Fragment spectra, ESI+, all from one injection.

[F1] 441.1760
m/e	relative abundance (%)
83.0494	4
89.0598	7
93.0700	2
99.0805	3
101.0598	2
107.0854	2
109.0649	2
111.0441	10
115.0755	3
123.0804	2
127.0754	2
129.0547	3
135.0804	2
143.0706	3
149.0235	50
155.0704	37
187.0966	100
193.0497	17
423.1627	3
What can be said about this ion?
Best ion formula, uncertain: C21H29O10+. tR 7.8 min.
Assigned peaks: 83.0494 C5H7O+; 89.0598 C4H9O2+; 111.0441 C6H7O2+; 149.0235 C8H5O3+; 155.0704 C8H11O3+; 187.0966 C9H15O4+; 193.0497 C10H9O4+

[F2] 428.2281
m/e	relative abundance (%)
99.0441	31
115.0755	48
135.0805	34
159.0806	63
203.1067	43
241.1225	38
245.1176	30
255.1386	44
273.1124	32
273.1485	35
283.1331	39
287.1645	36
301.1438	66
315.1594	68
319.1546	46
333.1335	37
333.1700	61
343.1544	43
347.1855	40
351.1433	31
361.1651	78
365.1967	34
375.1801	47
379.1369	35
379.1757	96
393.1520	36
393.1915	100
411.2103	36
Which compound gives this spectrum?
Likely formula C21H30O8 ([M+NH4]+, ion C21H34NO8+). tR 7.8 min.
Assigned peaks: 99.0441 C5H7O2+; 115.0755 C6H11O2+; 135.0805 C9H11O+; 159.0806 C11H11O+; 203.1067 C13H15O2+; 283.1331 C18H19O3+ loss of C3H15NO5; 287.1645 C18H23O3+ loss of C3H11NO5; 301.1438 C18H21O4+ loss of C3H13NO4; 315.1594 C19H23O4+ loss of C2H11NO4; 319.1546 C18H23O5+ loss of C3H11NO3; 333.1335 C18H21O6+ loss of C3H13NO2; 333.1700 C19H25O5+ loss of C2H9NO3; 343.1544 C20H23O5+ loss of CH11NO3; 347.1855 C20H27O5+ loss of CH7NO3; 351.1433 C18H23O7+ loss of C3H11NO; 361.1651 C20H25O6+ loss of CH9NO2; 365.1967 C20H29O6+ loss of CH5NO2; 375.1801 C21H27O6+ loss of 2 H2O + NH3; 379.1757 C20H27O7+ loss of CH7NO; 393.1915 C21H29O7+ loss of H2O + NH3

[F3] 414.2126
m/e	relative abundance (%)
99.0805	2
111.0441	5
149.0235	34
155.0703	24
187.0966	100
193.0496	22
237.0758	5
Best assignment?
Best ion formula, uncertain: C20H32NO8+. Another ion of the same compound would help confirm this. tR 7.7 min.
Assigned peaks: 111.0441 C6H7O2+; 149.0235 C8H5O3+; 155.0703 C8H11O3+; 187.0966 C9H15O4+; 193.0496 C10H9O4+; 237.0758 C12H13O5+ loss of C8H19NO3

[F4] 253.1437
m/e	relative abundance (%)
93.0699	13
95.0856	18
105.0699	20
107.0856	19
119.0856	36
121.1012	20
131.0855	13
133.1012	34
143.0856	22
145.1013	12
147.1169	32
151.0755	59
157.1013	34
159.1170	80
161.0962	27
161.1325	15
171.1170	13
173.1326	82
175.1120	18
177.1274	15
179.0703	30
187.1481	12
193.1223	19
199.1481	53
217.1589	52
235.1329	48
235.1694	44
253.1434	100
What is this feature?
Likely formula C14H20O4 ([M+H]+, ion C14H21O4+). tR 7.8 min.
Assigned peaks: 93.0699 C7H9+ loss of C7H12O4; 95.0856 C7H11+ loss of C7H10O4; 105.0699 C8H9+ loss of C6H12O4; 107.0856 C8H11+ loss of C6H10O4; 119.0856 C9H11+ loss of C5H10O4; 121.1012 C9H13+ loss of C5H8O4; 131.0855 C10H11+ loss of C4H10O4; 133.1012 C10H13+ loss of C4H8O4; 143.0856 C11H11+ loss of C3H10O4; 145.1013 C11H13+ loss of C3H8O4; 147.1169 C11H15+ loss of C3H6O4; 151.0755 C9H11O2+ loss of C5H10O2; 157.1013 C12H13+ loss of C2H8O4; 159.1170 C12H15+ loss of C2H6O4; 161.0962 C11H13O+ loss of C3H8O3; 161.1325 C12H17+ loss of C2H4O4; 171.1170 C13H15+ loss of CH6O4; 173.1326 C13H17+ loss of CH4O4; 175.1120 C12H15O+ loss of C2H6O3; 177.1274 C12H17O+ loss of C2H4O3; 179.0703 C10H11O3+ loss of C4H10O; 193.1223 C12H17O2+ loss of C2H4O2; 235.1329 C14H19O3+ loss of H2O; 253.1434 C14H21O4+ precursor

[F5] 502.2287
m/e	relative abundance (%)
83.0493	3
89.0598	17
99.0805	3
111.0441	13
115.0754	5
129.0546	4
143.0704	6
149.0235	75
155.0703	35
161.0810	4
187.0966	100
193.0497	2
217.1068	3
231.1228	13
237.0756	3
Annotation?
Likely formula C23H32O11 ([M+NH4]+, ion C23H36NO11+). tR 7.8 min.
Assigned peaks: 89.0598 C4H9O2+; 111.0441 C6H7O2+; 115.0754 C6H11O2+; 143.0704 C7H11O3+; 149.0235 C8H5O3+; 155.0703 C8H11O3+; 187.0966 C9H15O4+; 231.1228 C11H19O5+

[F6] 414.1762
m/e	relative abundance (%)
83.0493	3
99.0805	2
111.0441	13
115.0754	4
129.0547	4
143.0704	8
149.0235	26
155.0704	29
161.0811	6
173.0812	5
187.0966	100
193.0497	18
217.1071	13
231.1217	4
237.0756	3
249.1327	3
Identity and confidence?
Likely formula C19H24O9 ([M+NH4]+, ion C19H28NO9+). Class: Carboxylic acids and derivatives. tR 7.7 min.
Assigned peaks: 111.0441 C6H7O2+; 115.0754 C6H11O2+; 129.0547 C6H9O3+; 143.0704 C7H11O3+; 149.0235 C8H5O3+; 155.0704 C8H11O3+; 161.0811 C7H13O4+; 173.0812 C8H13O4+; 187.0966 C9H15O4+; 193.0497 C10H9O4+; 217.1071 C10H17O5+ loss of C9H11NO4

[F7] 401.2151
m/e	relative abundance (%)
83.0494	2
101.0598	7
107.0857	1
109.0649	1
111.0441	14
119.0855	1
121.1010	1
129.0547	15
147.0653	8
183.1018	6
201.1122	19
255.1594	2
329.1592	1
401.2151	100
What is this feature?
Ion formula C20H33O8+; adduct and structure open. Class: Carboxylic acids and derivatives. tR 7.9 min.
Assigned peaks: 83.0494 C5H7O+; 101.0598 C5H9O2+; 111.0441 C6H7O2+; 129.0547 C6H9O3+; 147.0653 C6H11O4+; 183.1018 C10H15O3+; 201.1122 C10H17O4+; 255.1594 C14H23O4+ loss of C6H10O4; 401.2151 C20H33O8+ precursor

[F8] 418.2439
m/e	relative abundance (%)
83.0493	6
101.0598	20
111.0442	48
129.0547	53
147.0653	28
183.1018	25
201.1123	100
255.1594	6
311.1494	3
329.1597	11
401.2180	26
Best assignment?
C20H32O8, [M+NH4]+: (AA-BD)2 cylic or an isomer (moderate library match). O=C1CCCCC(=O)OCCCCOC(=O)CCCCC(=O)OCCCCO1. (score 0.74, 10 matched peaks). tR 7.9 min.
Assigned peaks: 83.0493 C5H7O+; 101.0598 C5H9O2+; 111.0442 C6H7O2+; 129.0547 C6H9O3+; 147.0653 C6H11O4+; 183.1018 C10H15O3+; 201.1123 C10H17O4+; 255.1594 C14H23O4+ loss of C6H13NO4; 401.2180 C20H33O8+ loss of NH3

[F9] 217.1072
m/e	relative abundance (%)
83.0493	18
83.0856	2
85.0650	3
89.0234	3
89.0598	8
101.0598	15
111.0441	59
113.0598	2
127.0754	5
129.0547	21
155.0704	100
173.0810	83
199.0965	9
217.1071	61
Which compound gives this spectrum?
Ion formula C10H17O5+; adduct and structure open. Possibly formed in the source. tR 7.9 min.
Assigned peaks: 83.0493 C5H7O+ loss of C5H10O4; 89.0598 C4H9O2+ loss of C6H8O3; 101.0598 C5H9O2+ loss of C5H8O3; 111.0441 C6H7O2+ loss of C4H10O3; 127.0754 C7H11O2+ loss of C3H6O3; 129.0547 C6H9O3+ loss of C4H8O2; 155.0704 C8H11O3+ loss of C2H6O2; 173.0810 C8H13O4+ loss of C2H4O; 199.0965 C10H15O4+ loss of H2O; 217.1071 C10H17O5+ precursor

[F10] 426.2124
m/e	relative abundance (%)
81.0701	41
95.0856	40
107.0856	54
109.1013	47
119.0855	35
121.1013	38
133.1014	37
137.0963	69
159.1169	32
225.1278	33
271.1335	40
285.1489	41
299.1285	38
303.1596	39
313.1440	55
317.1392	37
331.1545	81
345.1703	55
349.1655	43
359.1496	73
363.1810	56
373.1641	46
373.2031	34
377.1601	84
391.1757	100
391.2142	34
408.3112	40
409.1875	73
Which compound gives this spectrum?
Ion formula C21H32NO8+; adduct and structure open. tR 7.7 min.
Assigned peaks: 81.0701 C6H9+; 95.0856 C7H11+; 107.0856 C8H11+; 109.1013 C8H13+; 119.0855 C9H11+; 121.1013 C9H13+; 133.1014 C10H13+; 137.0963 C9H13O+; 159.1169 C12H15+; 225.1278 C16H17O+; 285.1489 C18H21O3+ loss of C3H11NO5; 299.1285 C18H19O4+ loss of C3H13NO4; 303.1596 C18H23O4+ loss of C3H9NO4; 313.1440 C19H21O4+ loss of C2H11NO4; 317.1392 C18H21O5+ loss of C3H11NO3; 331.1545 C19H23O5+ loss of C2H9NO3; 345.1703 C20H25O5+ loss of CH7NO3; 349.1655 C19H25O6+ loss of C2H7NO2; 359.1496 C20H23O6+ loss of CH9NO2; 363.1810 C20H27O6+ loss of CH5NO2; 373.1641 C21H25O6+ loss of 2 H2O + NH3; 377.1601 C20H25O7+ loss of CH7NO; 391.1757 C21H27O7+ loss of H2O + NH3; 409.1875 C21H29O8+ loss of NH3

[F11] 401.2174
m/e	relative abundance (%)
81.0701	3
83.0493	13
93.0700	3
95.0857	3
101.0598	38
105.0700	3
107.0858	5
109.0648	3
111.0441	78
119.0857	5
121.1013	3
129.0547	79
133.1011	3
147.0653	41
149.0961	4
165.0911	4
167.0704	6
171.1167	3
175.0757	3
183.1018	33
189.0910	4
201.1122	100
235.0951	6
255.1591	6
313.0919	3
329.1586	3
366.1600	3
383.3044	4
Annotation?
Ion formula C20H33O8+; adduct and structure open. Class: Carboxylic acids and derivatives. tR 7.8 min.
Assigned peaks: 83.0493 C5H7O+; 101.0598 C5H9O2+; 107.0858 C8H11+; 111.0441 C6H7O2+; 119.0857 C9H11+; 129.0547 C6H9O3+; 147.0653 C6H11O4+; 165.0911 C10H13O2+; 167.0704 C9H11O3+; 183.1018 C10H15O3+; 189.0910 C12H13O2+; 201.1122 C10H17O4+; 255.1591 C14H23O4+ loss of C6H10O4

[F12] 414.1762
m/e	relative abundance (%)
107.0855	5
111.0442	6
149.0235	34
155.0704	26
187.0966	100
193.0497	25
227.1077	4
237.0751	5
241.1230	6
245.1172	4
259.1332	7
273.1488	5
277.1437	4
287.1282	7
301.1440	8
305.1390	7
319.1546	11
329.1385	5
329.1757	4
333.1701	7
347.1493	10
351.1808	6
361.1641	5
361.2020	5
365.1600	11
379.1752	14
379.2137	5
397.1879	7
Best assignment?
Likely formula C19H24O9 ([M+NH4]+, ion C19H28NO9+). tR 7.8 min.
Assigned peaks: 107.0855 C8H11+; 111.0442 C6H7O2+; 149.0235 C8H5O3+; 155.0704 C8H11O3+; 187.0966 C9H15O4+; 193.0497 C10H9O4+; 227.1077 C15H15O2+ loss of C4H13NO7; 237.0751 C12H13O5+ loss of C7H15NO4; 241.1230 C16H17O2+ loss of C3H11NO7; 245.1172 C15H17O3+ loss of C4H11NO6; 259.1332 C16H19O3+ loss of C3H9NO6; 273.1488 C17H21O3+ loss of C2H7NO6; 277.1437 C16H21O4+ loss of C3H7NO5; 287.1282 C17H19O4+ loss of C2H9NO5; 301.1440 C18H21O4+ loss of CH7NO5; 305.1390 C17H21O5+ loss of C2H7NO4; 319.1546 C18H23O5+ loss of CH5NO4

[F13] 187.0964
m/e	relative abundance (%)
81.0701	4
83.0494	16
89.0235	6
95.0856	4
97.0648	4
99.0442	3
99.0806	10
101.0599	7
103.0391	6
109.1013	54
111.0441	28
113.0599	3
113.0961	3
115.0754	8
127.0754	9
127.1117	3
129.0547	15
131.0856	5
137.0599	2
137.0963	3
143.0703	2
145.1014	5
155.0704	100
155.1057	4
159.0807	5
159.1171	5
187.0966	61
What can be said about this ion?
Ion formula C9H15O4+; adduct and structure open. tR 7.9 min.
Assigned peaks: 83.0494 C5H7O+ loss of C4H8O3; 89.0235 C3H5O3+ loss of C6H10O; 99.0806 C6H11O+ loss of C3H4O3; 101.0599 C5H9O2+ loss of C4H6O2; 103.0391 C4H7O3+ loss of C5H8O; 109.1013 C8H13+ loss of CH2O4; 111.0441 C6H7O2+ loss of C3H8O2; 115.0754 C6H11O2+ loss of C3H4O2; 127.0754 C7H11O2+ loss of C2H4O2; 129.0547 C6H9O3+ loss of C3H6O; 155.0704 C8H11O3+ loss of CH4O; 187.0966 C9H15O4+ precursor

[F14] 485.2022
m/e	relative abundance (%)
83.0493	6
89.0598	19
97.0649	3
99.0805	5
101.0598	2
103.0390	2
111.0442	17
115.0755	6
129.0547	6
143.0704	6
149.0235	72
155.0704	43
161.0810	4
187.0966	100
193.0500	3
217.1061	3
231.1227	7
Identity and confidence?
Ion formula C23H33O11+; adduct and structure open. Class: Carboxylic acids and derivatives. tR 7.9 min.
Assigned peaks: 83.0493 C5H7O+; 89.0598 C4H9O2+; 99.0805 C6H11O+; 111.0442 C6H7O2+; 115.0755 C6H11O2+; 129.0547 C6H9O3+; 143.0704 C7H11O3+; 149.0235 C8H5O3+; 155.0704 C8H11O3+; 187.0966 C9H15O4+; 231.1227 C11H19O5+

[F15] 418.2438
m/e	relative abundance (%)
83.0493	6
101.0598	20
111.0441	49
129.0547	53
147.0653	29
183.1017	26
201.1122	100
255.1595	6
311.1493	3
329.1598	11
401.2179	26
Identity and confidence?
C20H32O8, [M+NH4]+: (AA-BD)2 cylic or an isomer (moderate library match). O=C1CCCCC(=O)OCCCCOC(=O)CCCCC(=O)OCCCCO1. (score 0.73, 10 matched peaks). tR 7.8 min.
Assigned peaks: 83.0493 C5H7O+; 101.0598 C5H9O2+; 111.0441 C6H7O2+; 129.0547 C6H9O3+; 147.0653 C6H11O4+; 183.1017 C10H15O3+; 201.1122 C10H17O4+; 255.1595 C14H23O4+ loss of C6H13NO4; 401.2179 C20H33O8+ loss of NH3

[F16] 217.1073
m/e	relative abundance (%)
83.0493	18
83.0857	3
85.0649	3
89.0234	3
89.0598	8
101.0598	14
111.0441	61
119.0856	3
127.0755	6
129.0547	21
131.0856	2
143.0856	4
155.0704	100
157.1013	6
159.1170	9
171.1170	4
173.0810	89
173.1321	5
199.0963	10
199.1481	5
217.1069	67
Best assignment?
Ion formula C10H17O5+; adduct and structure open. Possibly formed in the source. tR 7.8 min.
Assigned peaks: 83.0493 C5H7O+ loss of C5H10O4; 89.0598 C4H9O2+ loss of C6H8O3; 101.0598 C5H9O2+ loss of C5H8O3; 111.0441 C6H7O2+ loss of C4H10O3; 127.0755 C7H11O2+ loss of C3H6O3; 129.0547 C6H9O3+ loss of C4H8O2; 155.0704 C8H11O3+ loss of C2H6O2; 173.0810 C8H13O4+ loss of C2H4O; 199.0963 C10H15O4+ loss of H2O; 217.1069 C10H17O5+ precursor

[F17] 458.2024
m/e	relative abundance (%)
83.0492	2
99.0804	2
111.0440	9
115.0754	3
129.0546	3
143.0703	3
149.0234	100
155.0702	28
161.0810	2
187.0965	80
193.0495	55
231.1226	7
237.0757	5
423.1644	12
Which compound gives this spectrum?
Likely formula C21H28O10 ([M+NH4]+, ion C21H32NO10+). Class: Carboxylic acids and derivatives. tR 7.8 min.
Assigned peaks: 111.0440 C6H7O2+; 149.0234 C8H5O3+; 155.0702 C8H11O3+; 187.0965 C9H15O4+; 193.0495 C10H9O4+; 231.1226 C11H19O5+; 237.0757 C12H13O5+; 423.1644 C21H27O9+ loss of H2O + NH3

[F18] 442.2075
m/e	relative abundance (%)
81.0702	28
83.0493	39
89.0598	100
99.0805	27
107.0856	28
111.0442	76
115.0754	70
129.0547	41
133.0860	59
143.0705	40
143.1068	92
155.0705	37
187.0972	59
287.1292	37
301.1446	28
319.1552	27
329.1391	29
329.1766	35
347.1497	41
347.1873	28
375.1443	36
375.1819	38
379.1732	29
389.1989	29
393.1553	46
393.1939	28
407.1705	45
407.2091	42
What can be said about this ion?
Ion formula C21H32NO9+; adduct and structure open. tR 7.7 min.
Assigned peaks: 81.0702 C6H9+; 83.0493 C5H7O+; 89.0598 C4H9O2+; 99.0805 C6H11O+; 107.0856 C8H11+; 111.0442 C6H7O2+; 115.0754 C6H11O2+; 129.0547 C6H9O3+; 133.0860 C6H13O3+; 143.0705 C7H11O3+; 143.1068 C8H15O2+; 155.0705 C8H11O3+; 187.0972 C9H15O4+; 301.1446 C18H21O4+ loss of C3H11NO5; 319.1552 C18H23O5+ loss of C3H9NO4; 329.1391 C19H21O5+ loss of C2H11NO4; 347.1497 C19H23O6+ loss of C2H9NO3; 375.1443 C20H23O7+ loss of CH9NO2; 393.1553 C20H25O8+ loss of CH7NO; 407.1705 C21H27O8+ loss of H2O + NH3

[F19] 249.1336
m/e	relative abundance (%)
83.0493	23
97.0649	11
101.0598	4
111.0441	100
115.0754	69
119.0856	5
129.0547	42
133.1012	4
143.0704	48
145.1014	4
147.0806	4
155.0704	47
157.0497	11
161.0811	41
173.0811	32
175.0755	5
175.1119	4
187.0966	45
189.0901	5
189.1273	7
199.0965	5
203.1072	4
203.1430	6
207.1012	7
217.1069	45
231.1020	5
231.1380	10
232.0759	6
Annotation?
Likely formula C11H20O6 ([M+H]+, ion C11H21O6+). tR 7.7 min.
Assigned peaks: 83.0493 C5H7O+ loss of C6H14O5; 97.0649 C6H9O+ loss of C5H12O5; 101.0598 C5H9O2+ loss of C6H12O4; 111.0441 C6H7O2+ loss of C5H14O4; 115.0754 C6H11O2+ loss of C5H10O4; 119.0856 C9H11+ loss of C2H10O6; 129.0547 C6H9O3+ loss of C5H12O3; 143.0704 C7H11O3+ loss of C4H10O3; 147.0806 C10H11O+ loss of CH10O5; 155.0704 C8H11O3+ loss of C3H10O3; 161.0811 C7H13O4+ loss of C4H8O2; 173.0811 C8H13O4+ loss of C3H8O2; 187.0966 C9H15O4+ loss of C2H6O2; 199.0965 C10H15O4+ loss of CH6O2; 217.1069 C10H17O5+ loss of CH4O
Structure candidates for C11H20O6 [M+H]+, most likely first: 0.13 6-O-[2-(2-hydroxyethoxy)ethyl] 1-O-methyl hexanedioate, COC(=O)CCCCC(=O)OCCOCCO (in silico); 0.04 O=C(O)CCCCCC(=O)OCCOCCO (in silico); 0.83 none of these

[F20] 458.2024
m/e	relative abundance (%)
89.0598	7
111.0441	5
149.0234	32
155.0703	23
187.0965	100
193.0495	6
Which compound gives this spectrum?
Likely formula C21H28O10 ([M+NH4]+, ion C21H32NO10+). Class: Carboxylic acids and derivatives. tR 7.8 min.
Assigned peaks: 89.0598 C4H9O2+; 111.0441 C6H7O2+; 149.0234 C8H5O3+; 155.0703 C8H11O3+; 187.0965 C9H15O4+; 193.0495 C10H9O4+

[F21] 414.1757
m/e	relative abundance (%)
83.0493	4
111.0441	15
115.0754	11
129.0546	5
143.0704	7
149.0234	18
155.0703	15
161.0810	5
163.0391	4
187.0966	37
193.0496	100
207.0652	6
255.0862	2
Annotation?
Likely formula C19H24O9 ([M+NH4]+, ion C19H28NO9+). Class: Carboxylic acids and derivatives. tR 7.9 min.
Assigned peaks: 111.0441 C6H7O2+; 115.0754 C6H11O2+; 129.0546 C6H9O3+; 143.0704 C7H11O3+; 149.0234 C8H5O3+; 155.0703 C8H11O3+; 161.0810 C7H13O4+; 187.0966 C9H15O4+; 193.0496 C10H9O4+; 207.0652 C11H11O4+

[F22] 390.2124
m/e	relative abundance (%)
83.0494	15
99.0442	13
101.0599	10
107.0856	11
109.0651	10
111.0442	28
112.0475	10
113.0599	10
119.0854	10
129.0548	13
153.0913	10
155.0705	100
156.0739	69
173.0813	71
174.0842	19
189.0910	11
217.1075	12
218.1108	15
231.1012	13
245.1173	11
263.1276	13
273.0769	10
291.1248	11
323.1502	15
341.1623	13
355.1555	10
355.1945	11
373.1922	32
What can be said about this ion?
Likely formula C18H28O8 ([M+NH4]+, ion C18H32NO8+). tR 7.7 min.
Assigned peaks: 83.0494 C5H7O+; 99.0442 C5H7O2+; 101.0599 C5H9O2+; 107.0856 C8H11+; 109.0651 C7H9O+; 111.0442 C6H7O2+; 113.0599 C6H9O2+; 119.0854 C9H11+; 129.0548 C6H9O3+; 153.0913 C9H13O2+; 155.0705 C8H11O3+; 173.0813 C8H13O4+; 189.0910 C12H13O2+; 217.1075 C10H17O5+ loss of C8H15NO3; 245.1173 C15H17O3+ loss of C3H15NO5; 263.1276 C15H19O4+ loss of C3H13NO4; 323.1502 C17H23O6+ loss of CH9NO2

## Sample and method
Source given for the study: environmental samples
Acquired on: Q Exactive
Study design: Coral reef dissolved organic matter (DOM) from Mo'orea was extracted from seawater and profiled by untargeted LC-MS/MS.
Setting: coral reef, Mo'orea
Method: Q Exactive LC-MS/MS, PPL extract
Material: seawater DOM (PPL extract)
Study: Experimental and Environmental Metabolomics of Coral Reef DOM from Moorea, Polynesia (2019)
